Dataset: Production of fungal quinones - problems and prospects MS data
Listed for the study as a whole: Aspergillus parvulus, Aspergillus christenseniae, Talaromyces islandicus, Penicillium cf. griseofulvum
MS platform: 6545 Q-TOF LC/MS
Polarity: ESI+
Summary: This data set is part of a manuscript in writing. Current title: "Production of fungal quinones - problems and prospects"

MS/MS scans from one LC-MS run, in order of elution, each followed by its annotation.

Spectrum(id="F1", precursor_mz=212.0930, charge_state="1+", retention_time_s=98, mzs=[58.0651,76.0752,137.0232,195.0652,212.0917], intensities=[5,91,100,5,16], assignment=["C3H8N+","C3H10NO+","C7H5O3+","C10H11O4+","C10H14NO4+ (precursor)"])
Likely formula C10H13NO4 ([M+H]+, ion C10H14NO4+). Likely class: Benzene and substituted derivatives. Confidence 0.99.
Possible structures for C10H13NO4 [M+H]+ (probability): 2,3-dihydroxy-N-(3-hydroxypropyl)benzamide, O=C(NCCCO)c1cccc(O)c1O: 25% | 2,5-dihydroxy-N-(3-hydroxypropyl)benzamide, O=C(NCCCO)c1cc(O)ccc1O (in silico): 3% | something else: 72%

Spectrum(id="F2", precursor_mz=212.0930, charge_state="1+", retention_time_s=98, mzs=[53.0384,55.0175,58.0647,81.0329,107.0122,109.0279,137.0232], intensities=[43,46,9,100,12,73,42], assignment=["C4H5+","C3H3O+","C3H8N+","C5H5O+","","C6H5O2+","C7H5O3+"])
Ion formula C10H14NO4+; adduct and structure open. Likely class: Benzene and substituted derivatives. Confidence 1.00.

Spectrum(id="F3", precursor_mz=203.1402, charge_state="1+", retention_time_s=99, mzs=[44.0492,86.0963,132.1013], intensities=[100,92,17], assignment=["C2H6N+","C5H12N+","C6H14NO2+"])
Ion formula C9H19N2O3+; adduct and structure open. Likely class: Carboxylic acids and derivatives. Confidence 1.00.

Spectrum(id="F4", precursor_mz=226.0723, charge_state="1+", retention_time_s=101, mzs=[53.0384,55.0175,81.0329,107.0121,109.0279,137.0230], intensities=[38,39,100,14,97,58], assignment=["C4H5+","C3H3O+","C5H5O+","","C6H5O2+","C7H5O3+"])
Ion formula C10H12NO5+; adduct and structure open. Confidence 0.99.

Spectrum(id="F5", precursor_mz=137.0240, charge_state="1+", retention_time_s=102, mzs=[51.0218,53.0022,53.0385,55.0175,57.0326,63.0230,68.0329,81.0325,107.0110], intensities=[15,4,68,100,7,29,6,10,6], assignment=["C4H3+","C3HO+","C4H5+","C3H3O+","","C5H3+","","C5H5O+",""])
Ion formula C7H5O3+; adduct and structure open. May be an in-source fragment. Confidence 1.00.

Spectrum(id="F6", precursor_mz=212.0930, charge_state="1+", retention_time_s=103, mzs=[76.0748,137.0229,195.0639,212.0912], intensities=[100,85,4,19], assignment=["C3H10NO+","C7H5O3+","C10H11O4+","C10H14NO4+ (precursor)"])
Likely formula C10H13NO4 ([M+H]+, ion C10H14NO4+). Likely class: Benzene and substituted derivatives. Confidence 0.99.
Possible structures for C10H13NO4 [M+H]+ (probability): 2,3-dihydroxy-N-(3-hydroxypropyl)benzamide, O=C(NCCCO)c1cccc(O)c1O: 25% | 2,5-dihydroxy-N-(3-hydroxypropyl)benzamide, O=C(NCCCO)c1cc(O)ccc1O (in silico): 3% | something else: 72%

Spectrum(id="F7", precursor_mz=212.0930, charge_state="1+", retention_time_s=103, mzs=[41.0372,53.0382,54.9478,55.0173,58.0651,81.0328,107.0118,109.0275,137.0229], intensities=[6,47,5,29,9,96,18,100,50], assignment=["","C4H5+","","C3H3O+","C3H8N+","C5H5O+","","C6H5O2+","C7H5O3+"])
Ion formula C10H14NO4+; adduct and structure open. Likely class: Benzene and substituted derivatives. Confidence 1.00.

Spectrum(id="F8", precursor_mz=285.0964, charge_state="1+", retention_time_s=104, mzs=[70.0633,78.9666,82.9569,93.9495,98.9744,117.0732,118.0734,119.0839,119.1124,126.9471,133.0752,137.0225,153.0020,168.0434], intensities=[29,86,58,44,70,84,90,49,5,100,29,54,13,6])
Not annotated.

Spectrum(id="F9", precursor_mz=231.1717, charge_state="1+", retention_time_s=105, mzs=[41.0382,43.0534,44.0493,45.0528,53.0384,55.0533,56.0475,57.0567,69.0689,71.0678,72.0806,85.0408,86.0962,105.0332,110.0324,120.9528,164.9228], intensities=[70,98,100,7,7,13,7,6,46,17,43,8,62,9,5,5,7], assignment=["C3H5+","C3H7+","C2H6N+","","C4H5+","C4H7+","","","C5H9+","","C4H10N+","","C5H12N+","C7H5O+","","",""])
Likely formula C11H22N2O3 ([M+H]+, ion C11H23N2O3+). Likely class: Carboxylic acids and derivatives. Confidence 0.97.
Possible structures for C11H22N2O3 [M+H]+ (probability): Leucylvaline, CC(C)CC(N)C(=O)NC(C(=O)O)C(C)C: 22% | Valylleucine, CC(C)CC(NC(=O)C(N)C(C)C)C(=O)O: 4% | something else: 74%

Spectrum(id="F10", precursor_mz=226.0723, charge_state="1+", retention_time_s=106, mzs=[53.0385,55.0175,81.0331,107.0123,109.0281,137.0231], intensities=[53,54,99,17,100,61], assignment=["C4H5+","C3H3O+","C5H5O+","","C6H5O2+","C7H5O3+"])
Ion formula C10H12NO5+; adduct and structure open. Confidence 0.99.

Spectrum(id="F11", precursor_mz=231.1717, charge_state="1+", retention_time_s=107, mzs=[41.0384,43.0533,44.0492,55.0534,69.0689,72.0808,85.0281,86.0963], intensities=[16,57,100,7,8,9,11,23], assignment=["C3H5+","C3H7+","C2H6N+","C4H7+","C5H9+","C4H10N+","C4H5O2+","C5H12N+"])
Likely formula C11H22N2O3 ([M+H]+, ion C11H23N2O3+). Likely class: Carboxylic acids and derivatives. Confidence 0.99.
Possible structures for C11H22N2O3 [M+H]+ (probability): Leucylvaline, CC(C)CC(N)C(=O)NC(C(=O)O)C(C)C: 22% | Valylleucine, CC(C)CC(NC(=O)C(N)C(C)C)C(=O)O: 4% | something else: 74%

Spectrum(id="F12", precursor_mz=232.1561, charge_state="1+", retention_time_s=107, mzs=[43.0534,44.0494,57.0329,60.0803,84.0806,85.0284], intensities=[22,7,17,8,5,100], assignment=["C3H7+","C2H6N+","C3H5O+","C3H10N+","C5H10N+","C4H5O2+"])
Ion formula C11H22NO4+; adduct and structure open. Likely class: Fatty Acyls. Confidence 1.00.

Spectrum(id="F13", precursor_mz=171.1141, charge_state="1+", retention_time_s=109, mzs=[44.0495,51.0216,53.0382,55.0535,56.0491,69.0335,72.0442,72.0793,84.0801], intensities=[21,10,16,100,17,8,14,14,21], assignment=["C2H6N+","","C4H5+","C4H7+","C3H6N+","C4H5O+","C3H6NO+","","C5H10N+"])
Likely formula C8H14N2O2 ([M+H]+, ion C8H15N2O2+). Likely class: Carboxylic acids and derivatives. Confidence 0.97.
Possible structures for C8H14N2O2 [M+H]+ (probability): 2-methyl-5-propan-2-yl-2,5-dihydropyrazine-3,6-diol, CC1N=C(O)C(C(C)C)N=C1O: 27% | something else: 73%

Spectrum(id="F14", precursor_mz=231.1717, charge_state="1+", retention_time_s=109, mzs=[72.0802,86.0963,132.1017,185.1650,231.1698], intensities=[100,50,9,9,17], assignment=["C4H10N+","C5H12N+","C6H14NO2+","C10H21N2O+","C11H23N2O3+ (precursor)"])
[M+H]+, C11H22N2O3, CCC(C)C(NC(=O)C(N)C(C)C)C(=O)O, ValylIsoleucine [level 2] No standard was run, so an isomer is possible. Compound class: Organic acids and derivatives > Carboxylic acids and derivatives.

Spectrum(id="F15", precursor_mz=232.1561, charge_state="1+", retention_time_s=110, mzs=[60.0802,72.0800,73.0835,85.0283,86.0963,87.0996,132.1009,173.0808,232.1539], intensities=[11,18,11,62,3,4,3,23,100], assignment=["C3H10N+","C4H10N+","","C4H5O2+","C5H12N+","","C6H14NO2+","C8H13O4+","C11H22NO4+ (precursor)"])
Lipid: CAR 4:0 (C11H21NO4, [M+H]+).

Spectrum(id="F16", precursor_mz=232.1561, charge_state="1+", retention_time_s=110, mzs=[41.0385,43.0532,55.0536,56.0575,57.0330,60.0805,72.0800,73.0845,85.0284], intensities=[5,12,13,7,19,5,17,8,100], assignment=["C3H5+","C3H7+","C4H7+","","C3H5O+","C3H10N+","C4H10N+","","C4H5O2+"])
Ion formula C11H22NO4+; adduct and structure open. Likely class: Fatty Acyls. Confidence 1.00.

Spectrum(id="F17", precursor_mz=157.0508, charge_state="1+", retention_time_s=111, mzs=[55.0176,83.0127,111.0436], intensities=[18,100,74], assignment=["C3H3O+","C4H3O2+","C6H7O2+"])
Likely formula C7H8O4 ([M+H]+, ion C7H9O4+). Confidence 0.96.
Possible structures for C7H8O4 [M+H]+ (probability): Deoxypatulinic acid, O=C(O)CC1=COCCC1=O: 8% | 4,7-dioxohept-5-enoic acid, O=CC=CC(=O)CCC(=O)O: 5% | something else: 87%

Spectrum(id="F18", precursor_mz=157.0508, charge_state="1+", retention_time_s=111, mzs=[41.0384,55.0176,83.0125], intensities=[7,100,68], assignment=["C3H5+","C3H3O+","C4H3O2+"])
Likely formula C7H8O4 ([M+H]+, ion C7H9O4+). Confidence 0.89.

Spectrum(id="F19", precursor_mz=139.0400, charge_state="1+", retention_time_s=113, mzs=[55.0173,83.0125,111.0432], intensities=[33,100,15], assignment=["C3H3O+","C4H3O2+","C6H7O2+"])
Ion formula C7H7O3+; adduct and structure open. Confidence 0.99.
Possible structures for C7H8O4 [M+H-H2O]+ (probability): 4,7-dioxohept-5-enoic acid, O=CC=CC(=O)CCC(=O)O: 16% | Deoxypatulinic acid, O=C(O)CC1=COCCC1=O: 4% | something else: 80%

Spectrum(id="F20", precursor_mz=157.0508, charge_state="1+", retention_time_s=113, mzs=[83.0122,111.0437,139.0388], intensities=[15,100,18], assignment=["C4H3O2+","C6H7O2+","C7H7O3+"])
Likely formula C7H8O4 ([M+H]+, ion C7H9O4+). Confidence 0.99.
Possible structures for C7H8O4 [M+H]+ (probability): Deoxypatulinic acid, O=C(O)CC1=COCCC1=O: 24% | 4,7-dioxohept-5-enoic acid, O=CC=CC(=O)CCC(=O)O: 7% | something else: 69%

Spectrum(id="F21", precursor_mz=157.0508, charge_state="1+", retention_time_s=113, mzs=[55.0173,83.0126,111.0434], intensities=[16,100,66], assignment=["C3H3O+","C4H3O2+","C6H7O2+"])
Likely formula C7H8O4 ([M+H]+, ion C7H9O4+). Confidence 0.96.
Possible structures for C7H8O4 [M+H]+ (probability): Deoxypatulinic acid, O=C(O)CC1=COCCC1=O: 8% | 4,7-dioxohept-5-enoic acid, O=CC=CC(=O)CCC(=O)O: 5% | something else: 87%

Spectrum(id="F22", precursor_mz=139.0400, charge_state="1+", retention_time_s=115, mzs=[55.0176,83.0124,111.0434], intensities=[33,100,29], assignment=["C3H3O+","C4H3O2+","C6H7O2+"])
Ion formula C7H7O3+; adduct and structure open. Confidence 0.99.
